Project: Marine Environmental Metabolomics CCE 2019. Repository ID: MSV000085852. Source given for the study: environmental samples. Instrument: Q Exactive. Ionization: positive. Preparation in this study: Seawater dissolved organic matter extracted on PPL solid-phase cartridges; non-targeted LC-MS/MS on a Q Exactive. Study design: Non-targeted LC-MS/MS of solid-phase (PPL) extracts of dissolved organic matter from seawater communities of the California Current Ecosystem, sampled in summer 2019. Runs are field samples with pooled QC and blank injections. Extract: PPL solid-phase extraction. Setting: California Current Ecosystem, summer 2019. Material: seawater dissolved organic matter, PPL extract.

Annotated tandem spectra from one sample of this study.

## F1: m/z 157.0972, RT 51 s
• 83.0499:3 = C5H7O+ (loss of C2H6N2O)
• 85.0291:1
• 95.0134:1
• 97.0290:5 = C5H5O2+ (loss of C2H8N2)
• 97.0766:57 = C5H9N2+ (loss of C2H4O2)
• 111.0446:4 = C6H7O2+ (loss of CH6N2)
• 111.0809:1
• 114.0554:12 = C5H8NO2+ (loss of C2H5N)
• 115.0586:1
• 116.0710:10 = C5H10NO2+ (loss of C2H3N)
• 125.0236:3
• 139.0394:2
• 157.0973:100 = C7H13N2O2+ (precursor)
What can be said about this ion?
Composition C7H13N2O2+; not identified further. (p = 1.00)

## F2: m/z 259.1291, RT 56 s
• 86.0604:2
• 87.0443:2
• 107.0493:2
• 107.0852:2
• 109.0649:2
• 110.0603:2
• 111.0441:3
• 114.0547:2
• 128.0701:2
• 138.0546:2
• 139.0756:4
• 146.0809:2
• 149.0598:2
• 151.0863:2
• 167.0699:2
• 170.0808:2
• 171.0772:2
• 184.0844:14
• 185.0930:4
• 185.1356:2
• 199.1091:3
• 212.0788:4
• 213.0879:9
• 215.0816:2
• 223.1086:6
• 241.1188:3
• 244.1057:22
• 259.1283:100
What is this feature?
Not annotated.

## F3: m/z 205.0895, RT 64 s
• 75.0448:100 = C3H7O2+
• 83.0498:3
• 85.0291:5 = C4H5O2+
• 97.0290:3
• 99.0447:2
• 101.0602:4
• 111.0445:5 = C6H7O2+ (loss of C3H10OS)
• 127.0394:3
• 205.0887:42 = C9H17O3S+ (precursor)
What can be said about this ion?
Precursor ion composition C9H17O3S+; no structure assigned.

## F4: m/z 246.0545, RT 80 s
• 83.0497:5 = C5H7O+
• 84.0450:5 = C4H6NO+
• 85.0291:5 = C4H5O2+
• 94.0292:3 = C5H4NO+
• 95.0609:17 = C5H7N2+
• 97.0765:5 = C5H9N2+
• 98.0606:8 = C5H8NO+
• 99.0445:3 = C5H7O2+
• 109.0765:3 = C6H9N2+
• 110.0606:3 = C6H8NO+
• 111.0443:5 = C6H7O2+
• 111.0557:16 = C5H7N2O+
• 125.0601:4 = C7H9O2+
• 126.0555:4 = C6H8NO2+
• 128.0710:4 = C6H10NO2+
• 135.0796:3
• 138.0554:3 = C7H8NO2+
• 138.1027:30 = C7H12N3+
• 140.0708:5 = C7H10NO2+
• 152.0813:6
• 186.0756:3
• 200.0490:57 = C7H10N3O2S+ (loss of CH2O2)
• 204.1057:3
• 210.1128:2
• 214.0720:3
• 218.0596:3 = C7H12N3O3S+ (loss of CO)
• 228.0662:3
• 246.0547:100 = C8H12N3O4S+ (precursor)
What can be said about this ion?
Best ion formula, uncertain: C8H12N3O4S+. (p = 0.89)

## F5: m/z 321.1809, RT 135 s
• 95.0496:3 = C6H7O+
• 100.0397:2 = C4H6NO2+
• 102.0554:2 = C4H8NO2+
• 105.0704:15 = C8H9+
• 118.0503:6 = C4H8NO3+
• 119.0859:2
• 143.0855:3 = C11H11+
• 145.1012:6 = C11H13+
• 157.1012:3 = C12H13+
• 159.0807:2
• 159.1170:8 = C12H15+
• 161.0961:4 = C11H13O+
• 169.1010:2 = C13H13+
• 179.0944:7 = C10H13NO2+•
• 187.1116:7 = C13H15O+
• 204.1382:2 = C13H18NO+
• 259.1085:2 = C14H15N2O3+ (loss of C3H10O)
• 259.1449:2 = C15H19N2O2+ (loss of C2H6O2)
• 275.1037:2
• 275.1386:3
• 277.1548:44 = C15H21N2O3+ (loss of C2H4O)
• 286.1447:2 = C17H20NO3+ (loss of H2O + NH3)
• 289.1188:2
• 303.0977:6
• 303.1343:10
• 303.1707:15 = C17H23N2O3+ (loss of H2O)
• 304.1216:2
• 321.1822:100 = C17H25N2O4+ (precursor)
Best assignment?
Best ion formula, uncertain: C17H25N2O4+. (p = 0.88)

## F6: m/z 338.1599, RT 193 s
• 83.0499:2 = C5H7O+
• 111.0446:3 = C6H7O2+
• 124.0761:2 = C7H10NO+
• 164.1073:13 = C10H14NO+
• 192.1020:13 = C11H14NO2+
• 230.1168:2
• 232.0964:2
• 246.1120:3
• 248.1273:2
• 260.0900:2
• 260.1298:2 = C15H18NO3+ (loss of C2H6O3)
• 274.1094:3 = C15H16NO4+ (loss of C2H8O2)
• 274.1448:2 = C16H20NO3+ (loss of CH2O2 + H2O)
• 276.1242:2 = C15H18NO4+ (loss of C2H6O2)
• 278.1025:2 = C14H16NO5+ (loss of C3H8O)
• 278.1381:2
• 292.1192:4 = C15H18NO5+ (loss of C2H6O)
• 293.1503:2
• 302.1039:3
• 302.1395:5 = C17H20NO4+ (loss of 2 H2O)
• 303.1316:2
• 306.0945:4
• 320.1140:9
• 320.1503:12 = C17H22NO5+ (loss of H2O)
• 320.1873:2
• 321.1051:2
• 321.1420:5
• 338.1601:100 = C17H24NO6+ (precursor)
What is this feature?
Composition C17H24NO6+; not identified further. (p = 0.98)

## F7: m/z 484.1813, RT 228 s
• 213.0915:20 = C14H13O2+
• 269.1179:21 = C17H17O3+
• 285.1124:21 = C17H17O4+
• 293.1174:19 = C19H17O3+
• 297.1128:19
• 311.1283:22 = C19H19O4+
• 325.1071:26 = C19H17O5+
• 329.1031:20
• 339.1232:33 = C20H19O5+
• 341.1396:19 = C20H21O5+
• 343.1182:24 = C19H19O6+
• 357.1340:34 = C20H21O6+
• 367.1176:19
• 371.1093:25
• 385.1263:54
• 385.1745:27 = C18H27NO8+•
• 389.1228:27
• 403.1392:76 = C21H23O8+ (loss of CH7NO3)
• 413.1146:30
• 413.1624:21
• 417.1199:21 = C21H21O9+ (loss of CH9NO2)
• 421.1575:31
• 431.1298:76
• 431.1782:25
• 435.1306:23 = C21H23O10+ (loss of CH7NO)
• 449.1468:100 = C22H25O10+ (loss of H2O + NH3)
• 467.1595:48
• 484.1870:43 = C22H30NO11+ (precursor)
Best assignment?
Composition C22H30NO11+; not identified further. (p = 0.91)

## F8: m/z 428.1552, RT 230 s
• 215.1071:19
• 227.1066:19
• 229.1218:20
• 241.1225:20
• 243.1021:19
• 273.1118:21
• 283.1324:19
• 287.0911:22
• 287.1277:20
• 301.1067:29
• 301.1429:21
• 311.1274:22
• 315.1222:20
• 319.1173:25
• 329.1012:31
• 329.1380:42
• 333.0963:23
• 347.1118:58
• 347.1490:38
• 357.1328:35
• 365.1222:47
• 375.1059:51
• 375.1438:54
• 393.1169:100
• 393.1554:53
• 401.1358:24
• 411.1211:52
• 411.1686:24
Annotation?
Unassigned.
